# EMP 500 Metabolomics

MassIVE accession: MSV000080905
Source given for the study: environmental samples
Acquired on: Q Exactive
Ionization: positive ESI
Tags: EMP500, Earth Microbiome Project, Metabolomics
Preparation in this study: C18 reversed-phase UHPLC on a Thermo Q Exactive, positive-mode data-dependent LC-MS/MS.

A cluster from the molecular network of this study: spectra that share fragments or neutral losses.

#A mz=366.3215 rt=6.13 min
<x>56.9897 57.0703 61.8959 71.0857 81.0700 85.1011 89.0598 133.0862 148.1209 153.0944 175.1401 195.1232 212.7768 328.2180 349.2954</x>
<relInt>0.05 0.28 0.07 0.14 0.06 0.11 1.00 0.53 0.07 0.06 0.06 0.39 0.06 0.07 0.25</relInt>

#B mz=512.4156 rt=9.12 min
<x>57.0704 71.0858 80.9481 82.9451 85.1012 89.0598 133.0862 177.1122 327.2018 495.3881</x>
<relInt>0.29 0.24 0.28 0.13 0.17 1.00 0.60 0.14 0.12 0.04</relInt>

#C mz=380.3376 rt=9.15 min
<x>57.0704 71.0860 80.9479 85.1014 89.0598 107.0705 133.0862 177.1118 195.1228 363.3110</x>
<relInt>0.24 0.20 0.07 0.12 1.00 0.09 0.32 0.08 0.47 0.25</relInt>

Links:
C to B: +132.0780, +C6H12O3
A to C: +14.0160, +CH2

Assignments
C: Assigned ions: 363.3110 C20H43O5+, 195.1228 C8H19O5+, 107.0705 C4H11O3+, 85.1014 C6H13+, 71.0860 C5H11+, 57.0704 C4H9+. 3,6,9,12-Tetraoxatetracosan-1-ol, CCCCCCCCCCCCOCCOCCOCCOCCO or a close isomer (C20H42O5, [M+NH4]+).
B: Peaks explained: 133.0862 C6H13O3+, 89.0598 C4H9O2+, 71.0858 C5H11+, 57.0704 C4H9+. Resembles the [M+NH4]+ spectrum of Polidocanol (CCCCCCCCCCCCOCCOCCOCCOCCOCCOCCOCCOCCOCCO, m/z 600.4681); the precursor differs by -C4H8O2. Likely C26H54O8, observed as [M+NH4]+. The formula is firmer than the structure.
A: Ion C19H44NO5+, likely [M+NH4]+ of C19H40O5; structure open.
